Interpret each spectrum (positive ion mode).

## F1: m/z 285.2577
>25%: 189.163 [C14H21+]; 203.179 [C15H23+]; 175.148 [C13H19+]; 149.132 [C11H17+]; 161.132 [C12H17+]; 215.179 [C16H23+]; 229.195 [C17H25+]; 163.148 [C12H19+]; 135.116 [C10H15+]; 201.163 [C15H21+]. 5-25%: 147.116 [C11H15+]; 177.164 [C13H21+]; 70.982; 121.101 [C9H13+]; 70.952; 70.978; 107.085 [C8H11+]; 187.148 [C14H19+]; 70.957; 217.195 [C16H25+]; 109.101 [C8H13+]; 200.027; 71.027; 70.969; 133.101 [C10H13+]; 197.119; 95.085 [C7H11+]; 71.061.
Annotation?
Composition C21H33+; not identified further. Confidence 1.00. Observed at 9.0 min.

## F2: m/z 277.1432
>25%: 259.132 [C16H19O3+]. 5-25%: 231.138 [C15H19O2+]; 241.122 [C16H17O2+]; 235.169; 70.919; 70.950; 70.915; 249.112 [C14H17O4+]; 70.992; 200.028; 71.010; 70.941; 70.924. <5%: 197.022; 270.173; 131.956; 70.901; 70.962; 70.929; 197.147; 70.972; 131.900; 71.027; 70.936; 120.075; 131.909; 197.099; 197.226.
Which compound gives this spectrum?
Composition C16H21O4+; not identified further. Confidence 0.98. Observed at 9.6 min.

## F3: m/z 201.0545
>25%: 171.044 [C11H7O2+]; 143.049 [C10H7O+]; 173.059 [C11H9O2+]; 115.054 [C9H7+]. 5-25%: 159.044 [C10H7O2+]; 70.961; 70.939. <5%: 70.995; 70.976; 70.954; 70.947; 197.189; 70.965; 71.013 [C3H3O2+]; 131.932; 120.069; 131.987; 70.922; 197.069; 197.125; 70.927; 117.070; 197.151; 145.101; 197.033; 71.023; 71.006; 199.211.
Annotation?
Composition C12H9O3+; not identified further. Confidence 1.00. Observed at 7.8 min.
Chance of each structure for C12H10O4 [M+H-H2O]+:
- Piperic Acid, O=C(O)C=CC=Cc1ccc2c(c1)OCO2 (30%)
- other (70%)

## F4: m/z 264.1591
>25%: 166.086 [C9H12NO2+]. 5-25%: 120.080 [C8H10N+]; 246.148 [C15H20NO2+]; 218.154 [C14H20NO+]. <5%: 70.956; 70.951; 70.974; 70.988; 200.026; 70.939; 71.018; 71.000; 70.978; 197.189; 71.046; 70.934; 197.108; 70.961; 197.065; 71.024; 71.006; 70.966; 131.969; 131.924; 197.233; 70.971; 132.023; 70.947.
Best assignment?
C15H22NO3+; most likely C15H21NO3 as [M+H]+. No structure assigned. Confidence 0.95. Observed at 9.0 min.
Chance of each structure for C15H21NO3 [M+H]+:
- 2-(4-methylpentanoylamino)-3-phenylpropanoic acid, CC(C)CCC(=O)NC(Cc1ccccc1)C(=O)O (13%)
- Phe-C6:0, CCCCCC(=O)NC(Cc1ccccc1)C(=O)O (13%)
- other (74%)

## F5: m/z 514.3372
>25%: 285.257 [C21H33+]. 5-25%: 338.238; 341.002; 461.288 [C27H41O6+]; 480.703; 337.234; 353.170; 466.690; 173.054. <5%: 143.020; 131.954; 303.268 [C21H35O+]; 200.027; 199.207; 197.120; 197.147; 342.878; 131.979; 197.192; 132.044; 197.099; 197.169; 132.084; 474.940; 132.014; 211.067; 131.996; 282.111.
Annotation?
C27H48NO8+; most likely C27H44O8 as [M+NH4]+. No structure assigned. Confidence 0.91. Observed at 9.0 min.
Chance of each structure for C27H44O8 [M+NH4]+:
- Pregnanediol glucuronide, CC(O)C1CCC2C3CCC4CC(OC5OC(C(=O)O)C(O)C(O)C5O)CCC4(C)C3CCC12C (46%)
- CC1CC2CC(OC3OC(C(=O)O)C(O)C(O)C3O)CCC2(C)C2CCC3(C)C(CCC3(C)O)C12 (12%)
- CC(OC1OC(C(=O)O)C(O)C(O)C1O)C1CCC2C3CCC4CC(O)CCC4(C)C3CCC12C (in silico) (3%)
- other (39%)

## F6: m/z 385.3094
>25%: 367.299 [C26H39O+]; 349.288 [C26H37+]; 323.273 [C24H35+]; 253.195 [C19H25+]; 340.944. 5-25%: 239.179 [C18H23+]; 227.178 [C17H23+]; 213.163 [C16H21+]; 215.180 [C16H23+]; 197.035; 145.101 [C11H13+]; 241.194 [C18H25+]; 342.869; 200.025; 197.117; 197.235; 132.022; 197.077; 255.212; 201.163 [C15H21+]; 187.148 [C14H19+]; 199.211; 270.195; 131.902; 257.187; 131.946; 132.066; 340.839.
Which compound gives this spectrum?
Ion formula probably C26H41O2+. Confidence 0.84. Observed at 8.3 min.

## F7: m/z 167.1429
>25%: 95.085 [C7H11+]; 83.049 [C5H7O+]; 121.101 [C9H13+]; 149.132 [C11H17+]; 111.080 [C7H11O+]; 149.096; 107.085 [C8H11+]. 5-25%: 93.070 [C7H9+]; 123.117 [C9H15+]; 109.101 [C8H13+]; 81.070 [C6H9+]; 149.023; 97.065 [C6H9O+]; 70.949; 67.054 [C5H7+]; 70.971; 70.945; 111.044; 71.006; 83.085 [C6H11+]; 70.957; 131.952; 70.975; 79.054 [C6H7+]; 71.020; 70.990; 70.963; 70.932.
What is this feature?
Composition C11H19O+; not identified further. Confidence 1.00. Observed at 7.3 min.

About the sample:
Organism or sample type: Homo sapiens
MS platform: LTQ Orbitrap
Sample metadata: material: urine; time: 48 h; method: positive ionization, DDA, LTQ Orbitrap; treatment: bilberry (Vaccinium myrtillus) supplement
Title: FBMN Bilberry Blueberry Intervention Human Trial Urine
